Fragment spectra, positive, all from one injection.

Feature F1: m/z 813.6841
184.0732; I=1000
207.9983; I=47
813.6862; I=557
Level 3: SM 42:2;O2 | C47H93N2O6P | [M+H]+. It comes off at 536 s. CE 21.
Peak assignments: 184.0732 = C5H15NO4P+ | 813.6862 = C47H94N2O6P+ (precursor)

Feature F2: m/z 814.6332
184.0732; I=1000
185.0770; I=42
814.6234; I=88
Likely formula C46H88NO8P ([M+H]+, ion C46H89NO8P+). Likely class: Glycerophospholipids. It comes off at 537 s. CE 21.
Peak assignments: 184.0732 = C5H15NO4P+ | 814.6234 = C46H89NO8P+ (precursor)

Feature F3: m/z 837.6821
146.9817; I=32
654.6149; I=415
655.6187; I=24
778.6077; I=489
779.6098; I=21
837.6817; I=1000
The ion is C47H95N2NaO6P+. Likely class: Sphingolipids. It comes off at 537 s. CE 21.
Peak assignments: 146.9817 = C2H5NaO4P+ | 654.6149 = C42H81NNaO2+ | 778.6077 = C44H86NNaO6P+ (C3H9N lost) | 837.6817 = C47H95N2NaO6P+ (precursor)

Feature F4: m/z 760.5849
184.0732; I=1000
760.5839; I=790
Likely formula C42H82NO8P ([M+H]+, ion C42H83NO8P+). Likely class: Glycerophospholipids. It comes off at 537 s. CE 21.
Peak assignments: 184.0732 = C5H15NO4P+ | 760.5839 = C42H83NO8P+ (precursor)

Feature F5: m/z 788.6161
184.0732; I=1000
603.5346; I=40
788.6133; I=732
Fragments are those of a phosphatidylcholine. Mass fits PC 36:1, C44H86NO8P, as [M+H]+. It comes off at 537 s. CE 21.
Peak assignments: 184.0732 = C5H15NO4P+ | 603.5346 = C39H71O4+ | 788.6133 = C44H87NO8P+ (precursor)

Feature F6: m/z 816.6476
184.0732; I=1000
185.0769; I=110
Likely formula C46H90NO8P ([M+H]+, ion C46H91NO8P+). Likely class: Glycerophospholipids. It comes off at 538 s. CE 21.
Peak assignments: 184.0732 = C5H15NO4P+

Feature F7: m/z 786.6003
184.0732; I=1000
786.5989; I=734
Lipid: PC 36:2 (C44H84NO8P, [M+H]+). It comes off at 538 s. CE 21.
Peak assignments: 184.0732 = C5H15NO4P+ | 786.5989 = C44H85NO8P+ (precursor)

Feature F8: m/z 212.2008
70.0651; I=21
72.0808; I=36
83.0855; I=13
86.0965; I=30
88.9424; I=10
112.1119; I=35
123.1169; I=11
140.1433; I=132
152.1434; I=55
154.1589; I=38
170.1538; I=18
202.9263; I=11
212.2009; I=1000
The ion is C13H26NO+. It comes off at 540 s. CE 21.
Peak assignments: 70.0651 = C4H8N+ | 72.0808 = C4H10N+ | 83.0855 = C6H11+ | 86.0965 = C5H12N+ | 112.1119 = C7H14N+ | 123.1169 = C9H15+ (C4H11NO lost) | 140.1433 = C9H18N+ (C4H8O lost) | 152.1434 = C10H18N+ (C3H8O lost) | 154.1589 = C10H20N+ (C3H6O lost) | 170.1538 = C10H20NO+ (C3H6 lost) | 212.2009 = C13H26NO+ (precursor)

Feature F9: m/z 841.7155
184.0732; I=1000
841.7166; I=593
[M+H]+ of SM 44:2;O2, C49H97N2O6P. It comes off at 540 s. CE 21.
Peak assignments: 184.0732 = C5H15NO4P+ | 841.7166 = C49H98N2O6P+ (precursor)

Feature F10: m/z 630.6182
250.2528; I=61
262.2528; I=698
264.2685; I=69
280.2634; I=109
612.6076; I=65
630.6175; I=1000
The ion is C42H80NO2+. Likely class: Fatty Acyls. It comes off at 541 s. CE 21.
Peak assignments: 250.2528 = C17H32N+ | 262.2528 = C18H32N+ | 264.2685 = C18H34N+ | 280.2634 = C18H34NO+ | 612.6076 = C42H78NO+ (H2O lost) | 630.6175 = C42H80NO2+ (precursor)

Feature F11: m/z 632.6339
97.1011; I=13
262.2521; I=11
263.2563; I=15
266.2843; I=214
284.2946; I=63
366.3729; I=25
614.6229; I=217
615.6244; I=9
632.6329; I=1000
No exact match. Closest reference: Cer 42:1;O2 ([M+H]+ 650.6446), shifted by -18.0106 (-H2O). That gives C42H82NO2+. Probably water lost: an anhydro form, or an in-source dehydration ion of the same compound; the site is not known. The link is tentative. It comes off at 543 s. CE 21.
Peak assignments: 97.1011 = C7H13+ | 266.2843 = C18H36N+ | 284.2946 = C18H38NO+ | 366.3729 = C24H48NO+ | 614.6229 = C42H80NO+ (H2O lost) | 632.6329 = C42H82NO2+ (precursor)

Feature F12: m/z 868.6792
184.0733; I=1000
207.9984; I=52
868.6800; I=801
[M+H]+ of PC 42:3, C50H94NO8P (rule-based lipid annotation). It comes off at 543 s. CE 21.
Peak assignments: 184.0733 = C5H15NO4P+ | 868.6800 = C50H95NO8P+ (precursor)

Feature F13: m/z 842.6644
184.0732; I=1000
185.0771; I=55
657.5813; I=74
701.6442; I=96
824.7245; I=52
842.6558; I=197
The ion is C48H93NO8P+. Likely class: Glycerophospholipids. It comes off at 544 s. CE 21.
Peak assignments: 184.0732 = C5H15NO4P+ | 657.5813 = C43H77O4+ | 701.6442 = C46H85O4+ | 842.6558 = C48H93NO8P+ (precursor)

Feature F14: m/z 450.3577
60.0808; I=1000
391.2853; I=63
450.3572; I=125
The ion is C27H48NO4+. It comes off at 544 s. CE 21.
Peak assignments: 60.0808 = C3H10N+ | 391.2853 = C24H39O4+ (C3H9N lost) | 450.3572 = C27H48NO4+ (precursor)

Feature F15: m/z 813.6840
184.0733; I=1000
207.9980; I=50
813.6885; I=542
sphingomyelin; SM 42:2;O2; C47H93N2O6P; [M+H]+. It comes off at 545 s. CE 21.
Peak assignments: 184.0733 = C5H15NO4P+ | 813.6885 = C47H94N2O6P+ (precursor)

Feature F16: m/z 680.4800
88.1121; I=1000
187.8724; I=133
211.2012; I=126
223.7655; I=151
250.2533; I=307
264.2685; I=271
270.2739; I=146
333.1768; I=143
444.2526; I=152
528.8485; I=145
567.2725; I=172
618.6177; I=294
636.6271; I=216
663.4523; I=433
The ion is C42H67NO4P+. Another ion of the same compound would help confirm this. It comes off at 546 s. CE 21.
Peak assignments: 250.2533 = C17H32N+ | 264.2685 = C18H34N+ | 663.4523 = C42H64O4P+ (NH3 lost)

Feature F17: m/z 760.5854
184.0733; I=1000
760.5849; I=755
[M+H]+ of PC 34:1, C42H82NO8P (rule-based lipid annotation). It comes off at 546 s. CE 21.
Peak assignments: 184.0733 = C5H15NO4P+ | 760.5849 = C42H83NO8P+ (precursor)

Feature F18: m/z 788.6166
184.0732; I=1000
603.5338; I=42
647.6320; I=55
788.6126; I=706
Lipid: PC 36:1 (C44H86NO8P, [M+H]+). It comes off at 546 s. CE 21.
Peak assignments: 184.0732 = C5H15NO4P+ | 603.5338 = C39H71O4+ | 647.6320 = C43H83O3+ | 788.6126 = C44H87NO8P+ (precursor)

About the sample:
Species: Homo sapiens; human cytomegalovirus
Acquired on: Thermo Orbitrap Exploris 240
Sample: material: cultured primary fibroblast cells; strain: primary human foreskin fibroblasts (HFF); treatment: HCMV infection with phosphonoacetic acid; method: positive mode, reversed phase C18; dose: 100 ug/mL; time: 72 hours post infection
Dataset: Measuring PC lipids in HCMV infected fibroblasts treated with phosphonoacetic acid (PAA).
